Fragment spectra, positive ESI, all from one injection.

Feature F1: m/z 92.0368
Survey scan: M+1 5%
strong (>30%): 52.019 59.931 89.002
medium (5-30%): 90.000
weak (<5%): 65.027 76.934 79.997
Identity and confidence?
Unknown. Retention 769 s. Energy setting: 30.

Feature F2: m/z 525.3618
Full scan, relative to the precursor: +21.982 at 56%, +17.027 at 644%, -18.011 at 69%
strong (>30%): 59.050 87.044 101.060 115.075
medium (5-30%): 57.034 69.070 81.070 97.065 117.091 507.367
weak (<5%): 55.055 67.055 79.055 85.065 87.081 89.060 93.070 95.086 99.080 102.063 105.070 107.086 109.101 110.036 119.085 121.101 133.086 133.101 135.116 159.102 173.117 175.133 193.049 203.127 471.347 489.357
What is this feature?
The ion is C26H53O10+. (p = 0.92). Retention 773 s. Energy setting: 30.
Chance of each structure for C26H52O10 [M+H]+: 14% CC(=O)OCCCOCCCOCCCOCCCOCCCOCCCOCCCOCCCO; 86% none of these
Peak formulas, by exact mass: 57.034 C3H5O+; 59.050 C3H7O+; 69.070 C5H9+; 81.070 C6H9+; 87.044 C4H7O2+; 89.060 C4H9O2+; 95.086 C7H11+; 97.065 C6H9O+; 101.060 C5H9O2+; 115.075 C6H11O2+; 117.091 C6H13O2+

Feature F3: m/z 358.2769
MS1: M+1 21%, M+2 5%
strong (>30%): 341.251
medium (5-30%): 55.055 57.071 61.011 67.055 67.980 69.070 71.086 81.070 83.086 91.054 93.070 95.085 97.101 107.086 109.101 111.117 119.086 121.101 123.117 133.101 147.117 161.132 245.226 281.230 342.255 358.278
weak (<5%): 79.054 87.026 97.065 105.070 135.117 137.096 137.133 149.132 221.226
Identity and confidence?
Level 4: C20H39NO2S | [M+H]+. Retention 773 s. Energy setting: 30.
Peak formulas, by exact mass: 55.055 C4H7+; 57.071 C4H9+; 61.011 C2H5S+; 67.055 C5H7+; 69.070 C5H9+; 71.086 C5H11+; 79.054 C6H7+; 81.070 C6H9+; 83.086 C6H11+; 87.026 C4H7S+; 91.054 C7H7+; 93.070 C7H9+; 95.085 C7H11+; 97.065 C6H9O+; 97.101 C7H13+; 105.070 C8H9+; 107.086 C8H11+; 109.101 C8H13+; 111.117 C8H15+; 119.086 C9H11+; 121.101 C9H13+; 123.117 C9H15+; 135.117 C10H15+; 137.096 C9H13O+; 137.133 C10H17+; 147.117 C11H15+; 149.132 C11H17+; 161.132 C12H17+ (loss of C8H23NO2S); 221.226 C16H29+ (loss of C4H11NO2S); 245.226 C18H29+ (loss of C2H11NO2S); 281.230 C18H33S+ (loss of C2H7NO2); 341.251 C20H37O2S+ (loss of NH3); 358.278 C20H40NO2S+ (precursor)

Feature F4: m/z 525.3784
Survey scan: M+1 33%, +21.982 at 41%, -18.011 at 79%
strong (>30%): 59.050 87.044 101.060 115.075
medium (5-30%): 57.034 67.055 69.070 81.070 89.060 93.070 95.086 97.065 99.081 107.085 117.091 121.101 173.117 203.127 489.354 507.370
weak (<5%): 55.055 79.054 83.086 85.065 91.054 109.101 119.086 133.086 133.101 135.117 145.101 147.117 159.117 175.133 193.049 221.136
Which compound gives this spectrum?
Tentative composition C30H53O7+. (p = 0.80). Retention 776 s. Energy setting: 30.
Peak formulas, by exact mass: 57.034 C3H5O+; 59.050 C3H7O+; 67.055 C5H7+; 69.070 C5H9+; 81.070 C6H9+; 87.044 C4H7O2+; 93.070 C7H9+; 95.086 C7H11+; 97.065 C6H9O+; 99.081 C6H11O+; 101.060 C5H9O2+; 107.085 C8H11+; 109.101 C8H13+; 115.075 C6H11O2+; 117.091 C6H13O2+; 121.101 C9H13+; 173.117 C9H17O3+; 193.049 C10H9O4+; 203.127 C10H19O4+; 507.370 C30H51O6+ (loss of H2O)

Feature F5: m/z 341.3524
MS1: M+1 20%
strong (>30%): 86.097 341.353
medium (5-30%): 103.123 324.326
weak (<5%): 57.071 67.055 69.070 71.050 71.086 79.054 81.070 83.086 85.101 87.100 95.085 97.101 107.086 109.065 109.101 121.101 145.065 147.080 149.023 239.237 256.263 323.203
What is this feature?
Ion C21H45N2O+, likely [M+H]+ of C21H44N2O; structure open. Class: Fatty Acyls. (p = 0.98). Retention 777 s. Energy setting: 30.
Chance of each structure for C21H44N2O [M+H]+: 11% N-(5-aminopentyl)hexadecanamide, CCCCCCCCCCCCCCCC(=O)NCCCCCN (in silico); 89% none of these
Peak formulas, by exact mass: 57.071 C4H9+; 69.070 C5H9+; 81.070 C6H9+; 86.097 C5H12N+; 95.085 C7H11+; 103.123 C5H15N2+; 324.326 C21H42NO+ (loss of NH3); 341.353 C21H45N2O+ (precursor)

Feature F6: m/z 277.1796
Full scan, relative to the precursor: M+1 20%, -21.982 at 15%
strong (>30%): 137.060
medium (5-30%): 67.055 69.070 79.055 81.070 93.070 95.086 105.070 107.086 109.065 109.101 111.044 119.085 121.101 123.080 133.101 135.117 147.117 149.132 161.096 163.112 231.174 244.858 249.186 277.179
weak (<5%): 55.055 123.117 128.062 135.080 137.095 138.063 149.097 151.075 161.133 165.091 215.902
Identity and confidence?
The ion is C17H25O3+. (p = 1.00). Retention 778 s. Energy setting: 30.
Peak formulas, by exact mass: 55.055 C4H7+; 67.055 C5H7+; 69.070 C5H9+; 79.055 C6H7+ (loss of C11H18O3); 81.070 C6H9+ (loss of C11H16O3); 93.070 C7H9+ (loss of C10H16O3); 95.086 C7H11+ (loss of C10H14O3); 105.070 C8H9+ (loss of C9H16O3); 107.086 C8H11+ (loss of C9H14O3); 109.065 C7H9O+ (loss of C10H16O2); 109.101 C8H13+ (loss of C9H12O3); 111.044 C6H7O2+ (loss of C11H18O); 119.085 C9H11+ (loss of C8H14O3); 121.101 C9H13+ (loss of C8H12O3); 123.080 C8H11O+ (loss of C9H14O2); 123.117 C9H15+ (loss of C8H10O3); 135.080 C9H11O+ (loss of C8H14O2); 135.117 C10H15+ (loss of C7H10O3); 137.060 C8H9O2+ (loss of C9H16O); 137.095 C9H13O+ (loss of C8H12O2); 147.117 C11H15+ (loss of C6H10O3); 149.097 C10H13O+ (loss of C7H12O2); 149.132 C11H17+ (loss of C6H8O3); 151.075 C9H11O2+ (loss of C8H14O); 161.096 C11H13O+ (loss of C6H12O2); 163.112 C11H15O+ (loss of C6H10O2); 231.174 C16H23O+ (loss of CH2O2); 249.186 C16H25O2+ (loss of CO); 277.179 C17H25O3+ (precursor)

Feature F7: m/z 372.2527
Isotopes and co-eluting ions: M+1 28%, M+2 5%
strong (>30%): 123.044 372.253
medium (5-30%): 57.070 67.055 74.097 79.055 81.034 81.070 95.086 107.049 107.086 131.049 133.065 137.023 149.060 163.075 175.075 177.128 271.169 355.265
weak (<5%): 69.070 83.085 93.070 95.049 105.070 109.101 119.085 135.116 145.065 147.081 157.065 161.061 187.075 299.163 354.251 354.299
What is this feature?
The ion is C23H34NO3+. Class: Phenols. (p = 0.99). Retention 780 s. Energy setting: 30.
Peak formulas, by exact mass: 57.070 C4H9+; 67.055 C5H7+; 69.070 C5H9+; 74.097 C4H12N+; 79.055 C6H7+; 81.034 C5H5O+; 81.070 C6H9+; 83.085 C6H11+; 93.070 C7H9+; 95.049 C6H7O+; 95.086 C7H11+; 105.070 C8H9+; 107.049 C7H7O+; 107.086 C8H11+; 109.101 C8H13+; 119.085 C9H11+; 123.044 C7H7O2+; 131.049 C9H7O+; 133.065 C9H9O+; 135.116 C10H15+; 137.023 C7H5O3+; 145.065 C10H9O+; 147.081 C10H11O+; 149.060 C9H9O2+; 157.065 C11H9O+; 163.075 C10H11O2+; 175.075 C11H11O2+ (loss of C12H23NO); 177.128 C12H17O+ (loss of C11H17NO2); 187.075 C12H11O2+ (loss of C11H23NO); 271.169 C18H23O2+ (loss of C5H11NO); 299.163 C19H23O3+ (loss of C4H11N); 372.253 C23H34NO3+ (precursor)

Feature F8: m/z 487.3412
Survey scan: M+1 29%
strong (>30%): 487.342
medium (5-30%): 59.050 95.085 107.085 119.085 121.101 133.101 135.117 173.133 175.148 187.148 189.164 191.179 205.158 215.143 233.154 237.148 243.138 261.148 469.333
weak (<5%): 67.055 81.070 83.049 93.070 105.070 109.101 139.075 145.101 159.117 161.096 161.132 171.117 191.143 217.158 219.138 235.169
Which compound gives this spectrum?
Ion C30H47O5+, likely [M+H]+ of C30H46O5; structure open. Class: Prenol lipids. (p = 0.97). Retention 782 s. Energy setting: 30.
Peak formulas, by exact mass: 59.050 C3H7O+; 67.055 C5H7+; 81.070 C6H9+; 83.049 C5H7O+; 93.070 C7H9+; 95.085 C7H11+; 105.070 C8H9+; 107.085 C8H11+; 109.101 C8H13+; 119.085 C9H11+; 121.101 C9H13+; 135.117 C10H15+; 139.075 C8H11O2+; 145.101 C11H13+; 159.117 C12H15+; 161.096 C11H13O+; 161.132 C12H17+; 171.117 C13H15+; 173.133 C13H17+; 175.148 C13H19+; 187.148 C14H19+; 189.164 C14H21+; 191.143 C13H19O+; 191.179 C14H23+; 205.158 C14H21O+; 215.143 C15H19O+; 217.158 C15H21O+; 219.138 C14H19O2+; 233.154 C15H21O2+; 235.169 C15H23O2+; 237.148 C14H21O3+; 243.138 C16H19O2+; 261.148 C16H21O3+; 469.333 C30H45O4+ (loss of H2O); 487.342 C30H47O5+ (precursor)

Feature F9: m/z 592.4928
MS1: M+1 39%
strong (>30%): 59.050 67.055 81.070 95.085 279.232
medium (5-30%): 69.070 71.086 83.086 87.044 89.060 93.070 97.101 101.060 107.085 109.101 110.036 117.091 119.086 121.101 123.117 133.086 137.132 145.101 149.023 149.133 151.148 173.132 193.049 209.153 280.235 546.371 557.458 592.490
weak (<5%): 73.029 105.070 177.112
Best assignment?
Ion C36H66NO5+, likely [M+NH4]+ of C36H62O5; structure open. (p = 0.84). Retention 783 s. Energy setting: 30.
Peak formulas, by exact mass: 59.050 C3H7O+; 67.055 C5H7+; 69.070 C5H9+; 71.086 C5H11+; 73.029 C3H5O2+; 81.070 C6H9+; 83.086 C6H11+; 87.044 C4H7O2+; 93.070 C7H9+; 95.085 C7H11+; 97.101 C7H13+; 101.060 C5H9O2+; 105.070 C8H9+; 107.085 C8H11+; 109.101 C8H13+; 117.091 C6H13O2+; 119.086 C9H11+; 121.101 C9H13+; 123.117 C9H15+; 137.132 C10H17+; 145.101 C11H13+; 149.023 C8H5O3+; 149.133 C11H17+; 151.148 C11H19+; 173.132 C13H17+; 193.049 C10H9O4+; 209.153 C13H21O2+; 279.232 C18H31O2+; 557.458 C36H61O4+ (loss of H2O + NH3); 592.490 C36H66NO5+ (precursor)

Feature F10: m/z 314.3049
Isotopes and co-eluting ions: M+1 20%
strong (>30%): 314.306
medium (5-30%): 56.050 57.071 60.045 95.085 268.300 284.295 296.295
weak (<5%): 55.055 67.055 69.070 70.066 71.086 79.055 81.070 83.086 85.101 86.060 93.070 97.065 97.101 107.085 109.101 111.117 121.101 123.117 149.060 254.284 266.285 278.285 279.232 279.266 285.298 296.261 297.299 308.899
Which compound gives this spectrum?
The ion is C19H40NO2+. (p = 1.00). Retention 783 s. Energy setting: 30.
Chance of each structure for C19H39NO2 [M+H]+: 10% 2-amino-1-hydroxynonadecan-3-one, CCCCCCCCCCCCCCCCC(=O)C(N)CO; 90% none of these
Peak formulas, by exact mass: 55.055 C4H7+; 56.050 C3H6N+; 57.071 C4H9+; 60.045 C2H6NO+; 67.055 C5H7+; 69.070 C5H9+; 70.066 C4H8N+; 71.086 C5H11+; 79.055 C6H7+; 81.070 C6H9+; 83.086 C6H11+; 85.101 C6H13+; 86.060 C4H8NO+; 93.070 C7H9+; 95.085 C7H11+; 97.065 C6H9O+; 97.101 C7H13+; 107.085 C8H11+; 109.101 C8H13+; 111.117 C8H15+; 121.101 C9H13+ (loss of C10H27NO2); 123.117 C9H15+ (loss of C10H25NO2); 254.284 C17H36N+ (loss of C2H4O2); 266.285 C18H36N+ (loss of CH4O2); 268.300 C18H38N+ (loss of CH2O2); 278.285 C19H36N+ (loss of 2 H2O); 284.295 C18H38NO+ (loss of CH2O); 296.295 C19H38NO+ (loss of H2O); 314.306 C19H40NO2+ (precursor)

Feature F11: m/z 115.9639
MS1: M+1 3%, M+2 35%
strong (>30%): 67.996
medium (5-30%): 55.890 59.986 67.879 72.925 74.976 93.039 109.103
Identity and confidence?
No annotation. Retention 784 s. Energy setting: 30.

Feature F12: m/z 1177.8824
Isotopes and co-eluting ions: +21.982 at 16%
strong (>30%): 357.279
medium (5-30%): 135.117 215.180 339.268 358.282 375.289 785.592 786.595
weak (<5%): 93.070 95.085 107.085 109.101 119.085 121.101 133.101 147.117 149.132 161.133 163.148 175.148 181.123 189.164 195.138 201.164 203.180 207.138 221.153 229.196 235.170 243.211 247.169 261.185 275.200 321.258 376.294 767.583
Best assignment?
Unassigned. Retention 788 s. Energy setting: 30.

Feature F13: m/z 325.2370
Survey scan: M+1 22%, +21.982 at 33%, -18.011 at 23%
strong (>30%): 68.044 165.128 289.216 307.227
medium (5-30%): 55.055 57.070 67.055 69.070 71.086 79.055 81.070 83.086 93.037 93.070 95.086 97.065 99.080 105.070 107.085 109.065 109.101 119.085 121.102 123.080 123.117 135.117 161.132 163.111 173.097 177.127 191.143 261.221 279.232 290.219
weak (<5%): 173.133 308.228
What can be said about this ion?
Ion C19H33O4+, likely [M+H]+ of C19H32O4; structure open. (p = 0.92). Retention 792 s. Energy setting: 30.
Peak formulas, by exact mass: 55.055 C4H7+; 57.070 C4H9+; 67.055 C5H7+; 69.070 C5H9+; 71.086 C5H11+; 79.055 C6H7+; 81.070 C6H9+; 83.086 C6H11+; 93.070 C7H9+; 95.086 C7H11+; 97.065 C6H9O+; 99.080 C6H11O+; 105.070 C8H9+; 107.085 C8H11+; 109.065 C7H9O+; 109.101 C8H13+; 119.085 C9H11+; 121.102 C9H13+; 123.080 C8H11O+; 123.117 C9H15+; 135.117 C10H15+ (loss of C9H18O4); 161.132 C12H17+ (loss of C7H16O4); 163.111 C11H15O+ (loss of C8H18O3); 165.128 C11H17O+ (loss of C8H16O3); 173.097 C12H13O+ (loss of C7H20O3); 173.133 C13H17+ (loss of C6H16O4); 177.127 C12H17O+ (loss of C7H16O3); 191.143 C13H19O+ (loss of C6H14O3); 261.221 C18H29O+ (loss of CH2O2 + H2O); 279.232 C18H31O2+ (loss of CH2O2); 289.216 C19H29O2+ (loss of 2 H2O); 307.227 C19H31O3+ (loss of H2O)

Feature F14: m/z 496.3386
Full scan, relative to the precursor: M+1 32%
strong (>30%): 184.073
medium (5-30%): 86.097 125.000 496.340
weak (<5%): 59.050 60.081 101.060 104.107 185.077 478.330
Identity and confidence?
The ion is C24H51NO7P+. Class: Glycerophospholipids. (p = 1.00). Retention 792 s. Energy setting: 30.
Peak formulas, by exact mass: 86.097 C5H12N+; 125.000 C2H6O4P+; 184.073 C5H15NO4P+; 496.340 C24H51NO7P+ (precursor)

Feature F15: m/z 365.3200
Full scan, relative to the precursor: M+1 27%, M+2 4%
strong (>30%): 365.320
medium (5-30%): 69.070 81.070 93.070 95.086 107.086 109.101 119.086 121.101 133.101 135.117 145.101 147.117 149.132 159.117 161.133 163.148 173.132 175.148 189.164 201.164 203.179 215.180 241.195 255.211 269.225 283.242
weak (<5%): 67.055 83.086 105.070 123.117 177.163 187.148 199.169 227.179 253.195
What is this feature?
The ion is C27H41+. Class: Steroids and steroid derivatives. (p = 0.99). Retention 793 s. Energy setting: 30.
Peak formulas, by exact mass: 67.055 C5H7+; 69.070 C5H9+; 81.070 C6H9+; 83.086 C6H11+; 93.070 C7H9+; 95.086 C7H11+; 105.070 C8H9+; 107.086 C8H11+; 109.101 C8H13+; 119.086 C9H11+; 121.101 C9H13+; 123.117 C9H15+; 135.117 C10H15+; 145.101 C11H13+; 147.117 C11H15+; 149.132 C11H17+; 159.117 C12H15+; 161.133 C12H17+; 163.148 C12H19+; 173.132 C13H17+ (loss of C14H24); 175.148 C13H19+ (loss of C14H22); 177.163 C13H21+ (loss of C14H20); 187.148 C14H19+ (loss of C13H22); 189.164 C14H21+ (loss of C13H20); 201.164 C15H21+ (loss of C12H20); 203.179 C15H23+ (loss of C12H18); 215.180 C16H23+ (loss of C11H18); 227.179 C17H23+ (loss of C10H18); 241.195 C18H25+ (loss of C9H16); 253.195 C19H25+ (loss of C8H16); 255.211 C19H27+ (loss of C8H14); 283.242 C21H31+ (loss of C6H10); 365.320 C27H41+ (precursor)

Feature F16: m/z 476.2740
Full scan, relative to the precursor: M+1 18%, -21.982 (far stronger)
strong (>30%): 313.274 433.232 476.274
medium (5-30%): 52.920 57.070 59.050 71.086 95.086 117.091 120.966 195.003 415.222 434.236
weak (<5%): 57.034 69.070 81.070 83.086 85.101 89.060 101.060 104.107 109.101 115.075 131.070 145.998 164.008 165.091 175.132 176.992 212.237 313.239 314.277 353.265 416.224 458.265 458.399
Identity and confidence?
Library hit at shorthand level: LPE 16:0 | C21H44NO7P | [M+Na]+. Class: lysophosphatidylethanolamine. Retention 798 s. Energy setting: 30.
Peak formulas, by exact mass: 57.034 C3H5O+; 57.070 C4H9+; 69.070 C5H9+; 71.086 C5H11+; 81.070 C6H9+; 83.086 C6H11+; 85.101 C6H13+; 95.086 C7H11+; 109.101 C8H13+; 145.998 C2H6NNaO3P+; 164.008 C2H8NNaO4P+; 176.992 C3H7NaO5P+; 195.003 C3H9NaO6P+; 313.274 C19H37O3+ (loss of C2H7NNaO4P); 353.265 C19H38NaO4+ (loss of C2H6NO3P); 415.222 C19H37NaO6P+ (loss of C2H7NO); 433.232 C19H39NaO7P+ (loss of C2H5N); 458.265 C21H42NNaO6P+ (loss of H2O); 476.274 C21H44NNaO7P+ (precursor)

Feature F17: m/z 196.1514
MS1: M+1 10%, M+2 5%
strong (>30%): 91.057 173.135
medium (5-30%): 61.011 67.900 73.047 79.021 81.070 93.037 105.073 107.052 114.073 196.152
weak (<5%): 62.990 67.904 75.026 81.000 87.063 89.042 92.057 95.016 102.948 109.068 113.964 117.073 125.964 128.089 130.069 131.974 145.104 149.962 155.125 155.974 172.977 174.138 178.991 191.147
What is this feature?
No annotation. Retention 799 s. Energy setting: 30.

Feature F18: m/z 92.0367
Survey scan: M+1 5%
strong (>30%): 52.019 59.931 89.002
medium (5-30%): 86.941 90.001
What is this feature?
Not annotated. Retention 801 s. Energy setting: 30.

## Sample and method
Instrument: Thermo Scientific Q Exactive Plus
Accession: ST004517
